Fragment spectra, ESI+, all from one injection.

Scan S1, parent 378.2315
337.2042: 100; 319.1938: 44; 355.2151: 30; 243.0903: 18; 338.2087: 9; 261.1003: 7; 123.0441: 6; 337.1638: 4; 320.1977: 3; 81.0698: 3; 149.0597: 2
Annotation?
No confident match or formula. Observed at 395 s.

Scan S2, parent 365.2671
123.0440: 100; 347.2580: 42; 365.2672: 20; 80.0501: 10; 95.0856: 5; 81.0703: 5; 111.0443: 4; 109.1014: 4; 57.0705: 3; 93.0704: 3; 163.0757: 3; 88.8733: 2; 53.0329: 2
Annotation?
Ion formula C22H37O4+; adduct and structure open. Confidence 0.99. Observed at 396 s.
Annotated peaks: 81.0703: C6H9+; 95.0856: C7H11+; 109.1014: C8H13+; 111.0443: C6H7O2+; 123.0440: C7H7O2+; 347.2580: C22H35O3+; 365.2672: C22H37O4+ (precursor)

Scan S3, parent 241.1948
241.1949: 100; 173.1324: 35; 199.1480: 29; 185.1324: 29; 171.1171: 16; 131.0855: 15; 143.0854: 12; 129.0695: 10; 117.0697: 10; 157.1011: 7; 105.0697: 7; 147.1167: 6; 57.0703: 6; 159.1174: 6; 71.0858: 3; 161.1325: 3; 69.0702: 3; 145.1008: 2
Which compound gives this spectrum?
Ion formula C18H25+; adduct and structure open. Confidence 0.99. Observed at 393 s.
Annotated peaks: 57.0703: C4H9+; 69.0702: C5H9+; 71.0858: C5H11+; 105.0697: C8H9+; 117.0697: C9H9+; 129.0695: C10H9+; 131.0855: C10H11+; 143.0854: C11H11+; 145.1008: C11H13+; 147.1167: C11H15+; 157.1011: C12H13+; 159.1174: C12H15+; 161.1325: C12H17+; 171.1171: C13H15+; 173.1324: C13H17+; 185.1324: C14H17+; 199.1480: C15H19+; 241.1949: C18H25+ (precursor)

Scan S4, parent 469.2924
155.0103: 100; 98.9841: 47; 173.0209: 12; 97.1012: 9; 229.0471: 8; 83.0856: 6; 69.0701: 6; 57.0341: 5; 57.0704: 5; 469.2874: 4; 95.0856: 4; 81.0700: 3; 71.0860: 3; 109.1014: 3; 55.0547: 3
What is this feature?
Lipid LPG O-16:1 (C22H45O8P, [M+H]+); chains and positions are not fixed. Confidence 0.93. Observed at 396 s.
Annotated peaks: 57.0341: C3H5O+; 57.0704: C4H9+; 69.0701: C5H9+; 83.0856: C6H11+; 97.1012: C7H13+; 98.9841: H4O4P+; 155.0103: C3H8O5P+; 173.0209: C3H10O6P+; 229.0471: C6H14O7P+; 469.2874: C22H46O8P+ (precursor)

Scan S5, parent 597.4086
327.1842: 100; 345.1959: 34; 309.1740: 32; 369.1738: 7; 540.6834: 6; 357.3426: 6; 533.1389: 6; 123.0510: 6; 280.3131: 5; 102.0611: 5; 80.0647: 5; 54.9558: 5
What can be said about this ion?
Unassigned. Observed at 391 s.

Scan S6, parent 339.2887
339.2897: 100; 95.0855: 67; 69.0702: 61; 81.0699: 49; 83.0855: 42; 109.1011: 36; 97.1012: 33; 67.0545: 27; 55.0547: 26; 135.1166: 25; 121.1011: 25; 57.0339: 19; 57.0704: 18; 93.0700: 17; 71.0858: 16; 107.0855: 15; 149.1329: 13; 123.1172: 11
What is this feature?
C21H39O3+; most likely C21H40O4 as [M+H-H2O]+. No structure assigned. Likely class: Glycerolipids. Confidence 0.98. Observed at 394 s.
Annotated peaks: 55.0547: C4H7+; 57.0339: C3H5O+; 57.0704: C4H9+; 67.0545: C5H7+; 69.0702: C5H9+; 71.0858: C5H11+; 81.0699: C6H9+; 83.0855: C6H11+; 93.0700: C7H9+; 95.0855: C7H11+; 97.1012: C7H13+; 107.0855: C8H11+; 109.1011: C8H13+; 121.1011: C9H13+; 123.1172: C9H15+; 135.1166: C10H15+; 149.1329: C11H17+; 339.2897: C21H39O3+ (precursor)

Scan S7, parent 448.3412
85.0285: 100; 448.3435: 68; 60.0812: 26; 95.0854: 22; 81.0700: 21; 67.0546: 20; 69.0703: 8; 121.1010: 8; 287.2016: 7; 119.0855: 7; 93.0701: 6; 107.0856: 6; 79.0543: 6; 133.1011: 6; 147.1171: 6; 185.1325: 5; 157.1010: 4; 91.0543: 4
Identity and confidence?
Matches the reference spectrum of CAR 20:4: C27H45NO4, ion [M+H]+. Class: acylcarnitine. Observed at 391 s.
Annotated peaks: 60.0812: C3H10N+; 67.0546: C5H7+; 69.0703: C5H9+; 79.0543: C6H7+; 81.0700: C6H9+; 85.0285: C4H5O2+; 91.0543: C7H7+; 93.0701: C7H9+; 95.0854: C7H11+; 107.0856: C8H11+; 119.0855: C9H11+; 121.1010: C9H13+; 133.1011: C10H13+; 147.1171: C11H15+; 157.1010: C12H13+; 185.1325: C14H17+; 448.3435: C27H46NO4+ (precursor)

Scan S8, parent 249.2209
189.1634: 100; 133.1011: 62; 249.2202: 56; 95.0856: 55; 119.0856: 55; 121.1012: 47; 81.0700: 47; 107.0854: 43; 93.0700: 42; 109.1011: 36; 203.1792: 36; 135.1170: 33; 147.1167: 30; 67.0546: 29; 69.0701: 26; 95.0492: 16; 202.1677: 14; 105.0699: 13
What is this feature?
Ion formula C17H29O+; adduct and structure open. Confidence 1.00. Observed at 396 s.
Annotated peaks: 67.0546: C5H7+; 69.0701: C5H9+; 81.0700: C6H9+; 93.0700: C7H9+; 95.0492: C6H7O+; 95.0856: C7H11+; 105.0699: C8H9+; 107.0854: C8H11+; 109.1011: C8H13+; 119.0856: C9H11+; 121.1012: C9H13+; 133.1011: C10H13+; 135.1170: C10H15+; 147.1167: C11H15+; 189.1634: C14H21+; 203.1792: C15H23+; 249.2202: C17H29O+ (precursor)

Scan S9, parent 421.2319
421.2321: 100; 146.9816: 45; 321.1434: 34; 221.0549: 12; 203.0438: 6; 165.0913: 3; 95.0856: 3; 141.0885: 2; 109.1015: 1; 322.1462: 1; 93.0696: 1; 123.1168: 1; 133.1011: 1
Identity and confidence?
C18H39NaO7P+; most likely C18H39O7P as [M+Na]+. No structure assigned. Likely class: Organic phosphoric acids and derivatives. Confidence 0.99. Observed at 394 s.
Structure candidates for C18H39O7P [M+Na]+, most likely first: 17% Tri(butoxyethyl)phosphate, CCCCOCCOP(=O)(OCCOCCCC)OCCOCCCC; 83% other
Annotated peaks: 95.0856: C7H11+; 141.0885: C6H14NaO2+; 146.9816: C2H5NaO4P+; 165.0913: C10H13O2+; 203.0438: C6H13NaO4P+; 221.0549: C6H15NaO5P+; 321.1434: C12H27NaO6P+; 421.2321: C18H39NaO7P+ (precursor)

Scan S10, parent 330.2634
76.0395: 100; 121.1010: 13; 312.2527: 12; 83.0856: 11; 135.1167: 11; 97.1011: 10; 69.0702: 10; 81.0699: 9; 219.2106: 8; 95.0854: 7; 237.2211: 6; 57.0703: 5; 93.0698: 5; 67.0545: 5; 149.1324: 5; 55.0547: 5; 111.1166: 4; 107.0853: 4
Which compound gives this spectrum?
C18H35NO4, seen as [M+H]+. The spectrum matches 3-hydroxyhexadecanoyl glycine, C(CCCCCCCC)CCCCC(O)CC(=O)NCC(=O)O (MSI level 2). Chain isomers are possible. (Organic acids and derivatives / Carboxylic acids and derivatives). Observed at 391 s.
Annotated peaks: 55.0547: C4H7+; 57.0703: C4H9+; 67.0545: C5H7+; 69.0702: C5H9+; 76.0395: C2H6NO2+; 81.0699: C6H9+; 83.0856: C6H11+; 93.0698: C7H9+; 95.0854: C7H11+; 97.1011: C7H13+; 107.0853: C8H11+; 111.1166: C8H15+; 121.1010: C9H13+; 135.1167: C10H15+; 149.1324: C11H17+; 219.2106: C16H27+; 237.2211: C16H29O+; 312.2527: C18H34NO3+

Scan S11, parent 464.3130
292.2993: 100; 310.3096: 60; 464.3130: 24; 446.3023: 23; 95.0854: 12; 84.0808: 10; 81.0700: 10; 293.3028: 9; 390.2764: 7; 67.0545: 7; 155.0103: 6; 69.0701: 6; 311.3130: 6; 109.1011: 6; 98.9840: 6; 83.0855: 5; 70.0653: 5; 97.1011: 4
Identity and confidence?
C23H47NO6P+; most likely C23H46NO6P as [M+H]+. No structure assigned. Likely class: Glycerophospholipids. Confidence 0.98. Observed at 392 s.
Structure candidates for C23H46NO6P [M+H]+, most likely first: 13% CCCCCC=CCC=CCCCCCCCCNCCOP(=O)(O)OCC(O)CO (in silico); 87% other
Annotated peaks: 67.0545: C5H7+; 69.0701: C5H9+; 70.0653: C4H8N+; 81.0700: C6H9+; 83.0855: C6H11+; 84.0808: C5H10N+; 95.0854: C7H11+; 98.9840: H4O4P+; 109.1011: C8H13+; 155.0103: C3H8O5P+; 292.2993: C20H38N+; 310.3096: C20H40NO+; 390.2764: C20H41NO4P+; 446.3023: C23H45NO5P+; 464.3130: C23H47NO6P+ (precursor)

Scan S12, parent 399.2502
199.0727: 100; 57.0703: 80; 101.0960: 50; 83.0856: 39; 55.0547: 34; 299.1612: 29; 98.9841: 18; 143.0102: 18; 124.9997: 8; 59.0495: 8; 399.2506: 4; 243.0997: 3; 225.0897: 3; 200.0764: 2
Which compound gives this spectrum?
Best structure, with high confidence: Tri(butoxyethyl)phosphate, CCCCOCCOP(=O)(OCCOCCCC)OCCOCCCC (C18H39O7P, [M+H]+). Likely class: Organic phosphoric acids and derivatives. Confidence 0.97. Observed at 394 s.
Structure candidates for C18H39O7P [M+H]+, most likely first: 97% Tri(butoxyethyl)phosphate, CCCCOCCOP(=O)(OCCOCCCC)OCCOCCCC; 3% other
Annotated peaks: 55.0547: C4H7+; 57.0703: C4H9+ from *CCCC; 59.0495: C3H7O+; 83.0856: C6H11+; 98.9841: H4O4P+; 101.0960: C6H13O+ from *CCOCCCC; 124.9997: C2H6O4P+; 143.0102: C2H8O5P+; 199.0727: C6H16O5P+; 299.1612: C12H28O6P+ from *OP(=O)(OCCOCCCC)OCCOCCCC; 399.2506: C18H40O7P+ (precursor)

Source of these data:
Sample origin: Mus musculus
MS platform: Q Exactive
Treatment: MV
Strain: C57BL/6N
Time: necropsy
Latitude and longitude as deposited: 42.06 N, 87.67 W
Method: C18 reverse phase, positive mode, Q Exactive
Material: stool
Extract: methanol-water (1:1)
Sleep: sleep deprivation
Data set: ONR Primary - Stool
